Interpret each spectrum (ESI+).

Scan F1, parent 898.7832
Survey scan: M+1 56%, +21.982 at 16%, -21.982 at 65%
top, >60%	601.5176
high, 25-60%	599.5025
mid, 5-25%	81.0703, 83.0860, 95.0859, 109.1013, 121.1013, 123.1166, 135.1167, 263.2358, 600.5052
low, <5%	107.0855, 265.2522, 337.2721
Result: [M+NH4]+ of TG 54:5, C57H100O6 (rule-based lipid annotation). Retention 0.3 min. Collision energy 25.
Peaks: 81.0703: C6H9+; 83.0860: C6H11+; 95.0859: C7H11+; 107.0855: C8H11+; 109.1013: C8H13+; 121.1013: C9H13+; 123.1166: C9H15+; 135.1167: C10H15+; 265.2522: C18H33O+; 599.5025: C39H67O4+; 601.5176: C39H69O4+

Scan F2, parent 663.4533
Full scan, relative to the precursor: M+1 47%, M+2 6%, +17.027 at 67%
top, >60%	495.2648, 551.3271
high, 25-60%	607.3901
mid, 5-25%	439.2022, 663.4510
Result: Neutral formula C42H63O4P ([M+H]+); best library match Tris(2,4-di-tert-butylphenyl)phosphate, SMILES CC(C)(C)c1ccc(OP(=O)(Oc2ccc(C(C)(C)C)cc2C(C)(C)C)Oc2ccc(C(C)(C)C)cc2C(C)(C)C)c(C(C)(C)C)c1. Compound class: Organic phosphoric acids and derivatives. Retention 0.1 min. Collision energy 25.
Peaks: 439.2022: C26H32O4P+; 495.2648: C30H40O4P+; 551.3271: C34H48O4P+; 607.3901: C38H56O4P+ (loss of C4H8); 663.4510: C42H64O4P+ precursor

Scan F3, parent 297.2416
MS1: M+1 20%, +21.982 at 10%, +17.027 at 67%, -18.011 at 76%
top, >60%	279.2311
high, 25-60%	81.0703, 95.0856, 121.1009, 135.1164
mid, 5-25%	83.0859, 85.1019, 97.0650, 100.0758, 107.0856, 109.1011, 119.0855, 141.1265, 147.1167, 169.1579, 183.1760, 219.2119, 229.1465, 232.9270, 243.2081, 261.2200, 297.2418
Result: The ion is C18H33O3+. (p = 1.00). Retention 0.1 min. Collision energy 25.
Peaks: 81.0703: C6H9+; 83.0859: C6H11+; 85.1019: C6H13+; 95.0856: C7H11+; 97.0650: C6H9O+; 107.0856: C8H11+; 109.1011: C8H13+; 119.0855: C9H11+; 121.1009: C9H13+; 135.1164: C10H15+; 147.1167: C11H15+; 219.2119: C16H27+ (loss of C2H6O3); 279.2311: C18H31O2+ (loss of H2O); 297.2418: C18H33O3+ precursor

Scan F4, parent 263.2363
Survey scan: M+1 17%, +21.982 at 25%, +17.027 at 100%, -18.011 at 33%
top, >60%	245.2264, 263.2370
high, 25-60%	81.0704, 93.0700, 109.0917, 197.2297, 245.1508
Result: The ion is C18H31O+. (p = 0.94). Retention 0.2 min. Collision energy 25.
Structure candidates for C18H30O [M+H]+, most likely first: tetracyclo[8.8.0.02,7.012,16]octadecan-5-ol, OC1CCC2C(CCC3CC4CCCC4CCC32)C1: 0.07; tetracyclo[9.7.0.02,8.012,16]octadecan-6-ol, OC1CCCC2C(CCC3C4CCCC4CCC23)C1: 0.06; CC1CCC2(C1)CC1C2CCC2(C)CCCC1(O)C2 (in silico): 0.03; none of these: 0.84
Peaks: 81.0704: C6H9+; 93.0700: C7H9+; 245.2264: C18H29+ (loss of H2O); 263.2370: C18H31O+ precursor

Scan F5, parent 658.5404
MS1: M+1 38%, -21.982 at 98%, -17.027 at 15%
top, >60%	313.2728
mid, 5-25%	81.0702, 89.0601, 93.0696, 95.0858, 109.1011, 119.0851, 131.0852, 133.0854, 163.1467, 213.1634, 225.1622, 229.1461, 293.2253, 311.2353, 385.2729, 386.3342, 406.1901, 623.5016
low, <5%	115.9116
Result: Lipid: DG 16:0_22:6 (C41H68O5, [M+NH4]+). Chain lengths come from the fragments; sn-positions and double-bond positions are open. Retention 0.2 min. Collision energy 25.
Peaks: 81.0702: C6H9+; 93.0696: C7H9+; 95.0858: C7H11+; 109.1011: C8H13+; 119.0851: C9H11+; 131.0852: C10H11+; 213.1634: C16H21+; 313.2728: C19H37O3+; 385.2729: C25H37O3+; 623.5016: C41H67O4+ (loss of H2O + NH3)

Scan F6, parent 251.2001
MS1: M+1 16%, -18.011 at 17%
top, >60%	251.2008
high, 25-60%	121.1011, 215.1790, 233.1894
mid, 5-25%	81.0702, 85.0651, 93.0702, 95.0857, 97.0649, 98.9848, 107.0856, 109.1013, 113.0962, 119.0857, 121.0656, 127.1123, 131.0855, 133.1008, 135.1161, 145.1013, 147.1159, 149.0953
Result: The ion is C16H27O2+. (p = 1.00). Retention 0.1 min. Collision energy 25.
Structure candidates for C16H26O2 [M+H]+, most likely first: Sclareolide, CC1(C)CCCC2(C)C1CCC1(C)OC(=O)CC12: 0.05; none of these: 0.95
Peaks: 81.0702: C6H9+; 85.0651: C5H9O+; 93.0702: C7H9+; 95.0857: C7H11+; 97.0649: C6H9O+; 107.0856: C8H11+; 109.1013: C8H13+; 113.0962: C7H13O+; 119.0857: C9H11+; 121.0656: C8H9O+; 121.1011: C9H13+; 127.1123: C8H15O+; 131.0855: C10H11+; 133.1008: C10H13+; 135.1161: C10H15+; 215.1790: C16H23+ (loss of 2 H2O); 233.1894: C16H25O+ (loss of H2O); 251.2008: C16H27O2+ precursor

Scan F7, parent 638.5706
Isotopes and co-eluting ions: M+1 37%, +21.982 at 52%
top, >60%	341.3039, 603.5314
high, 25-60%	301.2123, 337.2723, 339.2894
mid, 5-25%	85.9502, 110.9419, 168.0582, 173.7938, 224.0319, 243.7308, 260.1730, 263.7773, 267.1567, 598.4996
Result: [M+NH4]+ of DG 36:2, C39H72O5 (rule-based lipid annotation). Retention 0.1 min. Collision energy 25.
Peaks: 339.2894: C21H39O3+

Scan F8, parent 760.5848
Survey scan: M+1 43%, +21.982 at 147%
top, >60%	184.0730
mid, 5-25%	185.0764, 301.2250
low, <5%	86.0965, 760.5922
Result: PC 34:1, C42H82NO8P, [M+H]+; phosphatidylcholine by its class-specific fragments. Retention 0.1 min. Collision energy 25.
Peaks: 86.0965: C5H12N+; 184.0730: C5H15NO4P+; 760.5922: C42H83NO8P+ precursor

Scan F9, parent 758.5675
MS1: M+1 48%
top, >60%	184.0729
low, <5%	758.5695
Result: Fragments are those of a phosphatidylcholine. Mass fits PC 34:2, C42H80NO8P, as [M+H]+. Retention 0.3 min. Collision energy 25.
Peaks: 184.0729: C5H15NO4P+; 758.5695: C42H81NO8P+ precursor

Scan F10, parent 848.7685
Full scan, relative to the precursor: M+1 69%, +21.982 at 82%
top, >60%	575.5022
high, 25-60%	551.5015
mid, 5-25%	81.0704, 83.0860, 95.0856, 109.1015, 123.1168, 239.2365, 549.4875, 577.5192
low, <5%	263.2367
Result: triacylglycerol; TG 50:2; C53H98O6; [M+NH4]+. Retention 0.1 min. Collision energy 25.
Peaks: 81.0704: C6H9+; 83.0860: C6H11+; 95.0856: C7H11+; 109.1015: C8H13+; 123.1168: C9H15+; 239.2365: C16H31O+; 263.2367: C18H31O+; 549.4875: C35H65O4+; 575.5022: C37H67O4+; 577.5192: C37H69O4+

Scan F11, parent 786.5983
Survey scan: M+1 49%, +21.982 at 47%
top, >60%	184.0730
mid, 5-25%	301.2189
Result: PC 36:2, C44H84NO8P, [M+H]+; phosphatidylcholine by its class-specific fragments. Retention 0.1 min. Collision energy 25.
Peaks: 184.0730: C5H15NO4P+

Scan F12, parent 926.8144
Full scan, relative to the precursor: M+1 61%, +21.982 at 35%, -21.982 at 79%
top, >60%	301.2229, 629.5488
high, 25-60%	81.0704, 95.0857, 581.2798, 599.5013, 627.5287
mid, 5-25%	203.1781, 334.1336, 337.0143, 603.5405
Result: triacylglycerol; TG 56:5; C59H104O6; [M+NH4]+. Retention 0.4 min. Collision energy 25.
Peaks: 81.0704: C6H9+; 95.0857: C7H11+; 629.5488: C41H73O4+

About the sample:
Species: Mus musculus
Mass spectrometer: Thermo Q Exactive Plus Orbitrap
This injection: material: liver; treatment: 24 h fasting then N-acetylcysteine; method: positive mode, reversed phase C18; genotype: wild type; time: 3 h NAC; chromatography: Reversed phase; ACQUITY UPLC CSH C18 (100 x 2.1mm,1.7um)
Project: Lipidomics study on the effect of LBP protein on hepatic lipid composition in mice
